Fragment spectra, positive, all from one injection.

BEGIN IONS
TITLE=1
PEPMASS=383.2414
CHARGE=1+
67.0538 16 C5H7+
81.0694 4
83.0851 4
95.0850 7 C7H11+
109.1006 100 C8H13+
111.0801 4 C7H11O+
119.0850 10 C9H11+
137.0955 9 C9H13O+
155.1061 22 C9H15O2+
173.1166 44 C9H17O3+
383.2419 62 precursor
END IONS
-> Ion formula probably C21H35O6+. This ion alone may not settle the call. Observed at 8.9 min.

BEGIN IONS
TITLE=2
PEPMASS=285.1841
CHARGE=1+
81.0694 5 C6H9+
85.0643 10 C5H9O+
85.1007 5 C6H13+
95.0850 9 C7H11+
109.1007 7 C8H13+
197.1318 5 C15H17+ (C4H8O2 lost)
215.1058 8 C14H15O2+ (C5H10 lost)
217.1944 6
225.1267 18 C16H17O+ (C3H8O lost)
239.1787 7 C18H23+ (CH2O2 lost)
243.1374 11 C16H19O2+ (C3H6 lost)
257.0433 9
267.1732 31 C19H23O+ (H2O lost)
285.1845 100 precursor
END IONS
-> The ion is C19H25O2+. Possibly formed in the source. Observed at 9.0 min.

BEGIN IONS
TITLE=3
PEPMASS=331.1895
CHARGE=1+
163.0748 4
191.1059 4 C12H15O2+
203.1067 5 C13H15O2+
243.1376 5 C16H19O2+ (C4H8O2 lost)
267.1735 8 C19H23O+ (CH2O2 + H2O lost)
271.1685 5 C18H23O2+ (C2H4O2 lost)
285.1839 37 C19H25O2+ (CH2O2 lost)
289.1433 10 C17H21O4+ (C3H6 lost)
303.0990 4
303.1946 11 C19H27O3+ (CO lost)
313.1785 12 C20H25O3+ (H2O lost)
313.2149 7
316.0573 8
331.1856 100 precursor
END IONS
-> Formula C20H26O4, ion [M+H]+. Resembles carnosol (C1(C)(C)CCCC23C(=O)OC(CC12)c1cc(C(C)C)c(O)c(O)c13) but not peak for peak; possibly an isomer. (Prenol lipids). Observed at 9.0 min.

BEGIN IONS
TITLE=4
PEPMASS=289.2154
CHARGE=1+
107.0851 4 C8H11+
121.1008 5 C9H13+
135.1164 8 C10H15+
159.1164 8 C12H15+
173.1319 4 C13H17+
187.1476 6 C14H19+
193.1215 4 C12H17O2+ (C7H12 lost)
205.1217 5 C13H17O2+ (C6H12 lost)
243.1763 9
243.2101 63 C18H27+ (CH2O2 lost)
271.1687 20
271.2053 14 C19H27O+ (H2O lost)
279.0216 6
289.2156 100 precursor
END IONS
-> The ion is C19H29O2+. Observed at 9.1 min.

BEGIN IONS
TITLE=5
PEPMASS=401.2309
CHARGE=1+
95.0854 9 C7H11+
107.0852 6 C8H11+
109.1007 9 C8H13+
119.0854 5 C9H11+
165.0907 5 C10H13O2+
187.1113 91 C13H15O+
201.1278 7
241.1944 8 C18H25+
283.2051 19 C20H27O+
284.2668 15
327.0727 6
365.2286 33
383.2933 7
401.2286 100 precursor
END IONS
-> The ion is C24H33O5+. Observed at 9.3 min.
Ranked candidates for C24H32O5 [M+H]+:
- Abiesadine q, CC(C)c1ccc2c(c1)C(=O)CC1C(C)(COC(=O)CCC(=O)O)CCCC21C 14%
- none of these 86%

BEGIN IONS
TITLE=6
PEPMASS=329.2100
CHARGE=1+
107.0850 4 C8H11+
193.1216 7 C12H17O2+
207.1011 6 C12H15O3+
217.1216 3 C14H17O2+
231.1369 7 C15H19O2+ (C6H10O lost)
259.1681 3 C17H23O2+ (C4H6O lost)
269.1892 3 C19H25O+ (C2H4O2 lost)
271.1683 13 C18H23O2+ (C3H6O lost)
273.1479 3 C17H21O3+ (C4H8 lost)
287.1640 12 C18H23O3+ (C3H6 lost)
287.2001 34 C19H27O2+ (C2H2O lost)
301.2151 5 C20H29O2+ (CO lost)
311.1989 17 C21H27O2+ (H2O lost)
329.2094 100 precursor
END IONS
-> The ion is C21H29O3+. Observed at 9.3 min.

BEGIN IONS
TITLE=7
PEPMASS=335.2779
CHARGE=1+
71.0850 17 C5H11+
85.1006 25 C6H13+
89.0591 100
95.0850 8 C7H11+
107.0699 12 C4H11O3+
107.0846 6 C8H11+
109.1005 9 C8H13+
133.0853 64
151.0957 10 C6H15O4+
177.1112 9
195.1219 23 C8H19O5+
289.2159 6
317.2099 8
317.2458 10
END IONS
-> C18H39O5+; most likely C18H38O5 as [M+H]+. No structure assigned. Likely class: Organooxygen compounds. Observed at 9.5 min.
Ranked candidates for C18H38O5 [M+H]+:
- 2-[2-[2-(2-decoxyethoxy)ethoxy]ethoxy]ethanol, CCCCCCCCCCOCCOCCOCCOCCO 30%
- 2-[2-[2-[2-(3-methylnonoxy)ethoxy]ethoxy]ethoxy]ethanol, CCCCCCC(C)CCOCCOCCOCCOCCO 7%
- 2-[2-[2-[2-(8-methylnonoxy)ethoxy]ethoxy]ethoxy]ethanol, CC(C)CCCCCCCOCCOCCOCCOCCO 6%
- 2-[2-[2-[2-(7-methylnonoxy)ethoxy]ethoxy]ethoxy]ethanol, CCC(C)CCCCCCOCCOCCOCCOCCO 3%
- none of these 54%

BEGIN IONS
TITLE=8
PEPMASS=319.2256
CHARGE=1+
109.1008 4
123.1165 3
151.1114 7 C10H15O+
163.1114 4
193.1219 3
209.1166 3
245.2259 5 C18H29+ (C2H2O3 lost)
255.2101 31 C19H27+ (CH2O2 + H2O lost)
263.1635 13 C16H23O3+ (C4H8 lost)
273.2206 100 C19H29O+ (CH2O2 lost)
301.2155 28 C20H29O2+ (H2O lost)
319.2259 91 precursor
END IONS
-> C20H31O3+; most likely C20H30O3 as [M+H]+. No structure assigned. Observed at 9.6 min.
Ranked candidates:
- Isosteviol, CC12CCC3C(CCC4C(C)(C(=O)O)CCCC34C)(CC1=O)C2 as [M+H]+ 12%
- Steviol, C=C1CC23CCC4C(C)(C(=O)O)CCCC4(C)C2CCC1(O)C3 as [M+H]+ 9%
- C=C1CCC2C(C)(C(=O)O)CCCC2(C)C1CCC(=CCO)CO as [M+H-H2O]+ 7%
- CC(C)C1=CC2(O)CCC3C(C)(C)CCCC34C(=O)OC24CC1 as [M+H]+ 5%
- none of these 67%

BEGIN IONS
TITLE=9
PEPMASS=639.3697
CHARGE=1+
195.0986 12 C9H16NaO3+
209.1139 4 C10H18NaO3+
211.0930 11 C9H16NaO4+
227.1262 7 C12H19O4+
241.1405 5 C11H22NaO4+
397.2561 9 C22H37O6+
413.2533 3
419.2386 23 C22H36NaO6+
421.2186 32 C21H34NaO7+
435.2328 31 C22H36NaO7+
451.2653 26 C23H40NaO7+
467.2592 17 C23H40NaO8+
607.3427 100 C31H52NaO10+ (CH4O lost)
639.3687 41 precursor
END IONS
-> C32H56NaO11+; most likely C32H56O11 as [M+Na]+. No structure assigned. Observed at 9.7 min.

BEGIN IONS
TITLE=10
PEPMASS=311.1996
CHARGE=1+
81.0695 13 C6H9+
83.0851 12 C6H11+
95.0850 19 C7H11+
97.1007 11 C7H13+
109.1008 23 C8H13+
121.1008 15 C9H13+
123.1163 16 C9H15+
135.1167 16 C10H15+
137.1320 12 C10H17+
223.1107 19 C16H15O+ (C5H12O lost)
261.2560 13
283.1678 17 C19H23O2+ (C2H4 lost)
293.1876 19
311.1983 100 precursor
END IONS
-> The ion is C21H27O2+. Observed at 10.3 min.

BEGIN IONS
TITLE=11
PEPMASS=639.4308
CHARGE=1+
72.0803 8 C4H10N+
86.0960 20 C5H12N+
100.1116 100 C6H14N+
146.1172 10 C7H16NO2+
172.1327 10 C9H18NO2+
228.1588 38 C12H22NO3+
285.2165 64 C15H29N2O3+
286.2198 7
299.2320 91 C16H31N2O3+
300.2355 11
327.2268 100 C17H31N2O4+
328.2307 13
395.2522 8 C21H35N2O5+
611.4350 19 C32H59N4O7+ (CO lost)
END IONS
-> C33H59N4O8+; most likely C33H58N4O8 as [M+H]+. No structure assigned. Likely class: Peptidomimetics. Observed at 10.3 min.
Ranked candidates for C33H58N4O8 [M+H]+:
- Sporidesmolide-I, CC(C)CC1N=C(O)C(C(C)C)N=C(O)C(C(C)C)OC(=O)C(CC(C)C)N(C)C(=O)C(C(C)C)N=C(O)C(C(C)C)OC1=O 30%
- CC(C)CC1NC(=O)C(C(C)C)NC(=O)CC(C)COC(=O)C(CC(C)C)N(C)C(=O)C(C(C)C)NC(=O)C(C(C)C)OC1=O 15%
- none of these 55%

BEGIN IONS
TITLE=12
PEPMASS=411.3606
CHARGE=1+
95.0849 20 C7H11+
109.1005 19 C8H13+
121.1007 10 C9H13+
135.1160 10 C10H15+
149.1319 24 C11H17+
163.1475 25 C12H19+
175.1474 10 C13H19+
177.1631 18 C13H21+
189.1631 18 C14H21+
191.1786 11 C14H23+
203.1791 14 C15H23+
231.2091 10 C17H27+
369.1248 10
411.3600 100 precursor
END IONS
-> The ion is C29H47O+. Likely class: Prenol lipids. Observed at 10.5 min.

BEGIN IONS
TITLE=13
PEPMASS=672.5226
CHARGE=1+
87.0436 9 C4H7O2+
89.0592 93 C4H9O2+
107.0698 8 C4H11O3+
131.0703 5 C6H11O3+
133.0854 100 C6H13O3+
177.1115 22 C8H17O4+
END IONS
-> C34H74NO11+; most likely C34H70O11 as [M+NH4]+. No structure assigned. Likely class: Organooxygen compounds. Observed at 10.5 min.
Ranked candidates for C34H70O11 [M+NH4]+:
- CCCCCCCCCCCCCCOCCOCCOCCOCCOCCOCCOCCOCCOCCOCCO 28%
- CCCCCCCCCCCCC(C)OCCOCCOCCOCCOCCOCCOCCOCCOCCOCCO (in silico) 5%
- none of these 67%

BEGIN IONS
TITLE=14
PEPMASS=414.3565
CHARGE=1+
69.0695 6 C5H9+
71.0851 5 C5H11+
83.0851 13 C6H11+
85.1007 4
97.1007 19 C7H13+
102.0545 13 C4H8NO2+
104.0701 100 C4H10NO2+
111.1164 13 C8H15+
125.1321 6 C9H17+
209.1889 3
275.2726 7
293.2829 15 C20H37O+
396.3456 7 C24H46NO3+ (H2O lost)
END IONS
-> The ion is C24H48NO4+. Likely class: Carboxylic acids and derivatives. Observed at 10.6 min.

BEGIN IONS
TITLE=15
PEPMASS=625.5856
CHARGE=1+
171.0135 10
307.3101 44 C20H39N2+
308.2939 100 C20H38NO+
325.3203 80 C20H41N2O+
589.5627 4 C38H73N2O2+ (2 H2O lost)
END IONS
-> The ion is C38H77N2O4+. Likely class: Fatty Acyls. Observed at 11.2 min.

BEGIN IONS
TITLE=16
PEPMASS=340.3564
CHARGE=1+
256.2627 45 C16H34NO+ (C6H12 lost)
340.3574 100 precursor
END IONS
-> The ion is C22H46NO+. Observed at 11.4 min.

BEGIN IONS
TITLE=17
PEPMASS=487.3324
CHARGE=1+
319.1441 11 C18H24O3P+
375.2067 100 C22H32O3P+
431.2695 19 C26H40O3P+ (C4H8 lost)
END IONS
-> C30H48O3P+; most likely C30H47O3P as [M+H]+. No structure assigned. Likely class: Benzene and substituted derivatives. Observed at 11.5 min.
Ranked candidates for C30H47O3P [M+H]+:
- CCP(=O)(Oc1ccc(C(C)(C)C)cc1C(C)(C)C)Oc1ccc(C(C)(C)C)cc1C(C)(C)C (in silico) 8%
- bis(2,4-ditert-butyl-6-methylphenyl) hydrogen phosphite, Cc1cc(C(C)(C)C)cc(C(C)(C)C)c1OP(O)Oc1c(C)cc(C(C)(C)C)cc1C(C)(C)C 6%
- bis(2,4-ditert-butylphenyl) ethyl phosphite, CCOP(Oc1ccc(C(C)(C)C)cc1C(C)(C)C)Oc1ccc(C(C)(C)C)cc1C(C)(C)C 4%
- bis(2,6-ditert-butyl-4-methylphenyl) hydrogen phosphite, Cc1cc(C(C)(C)C)c(OP(O)Oc2c(C(C)(C)C)cc(C)cc2C(C)(C)C)c(C(C)(C)C)c1 4%
- none of these 78%

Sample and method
Source given for the study: environmental samples
Mass spectrometer: LTQ Orbitrap Elite
Sample: material: aerosol; method: LC-MS/MS positive mode, LTQ Orbitrap Elite; setting: coastal air; latitude and longitude as deposited: 32.87 N, 117.25 W
Dataset: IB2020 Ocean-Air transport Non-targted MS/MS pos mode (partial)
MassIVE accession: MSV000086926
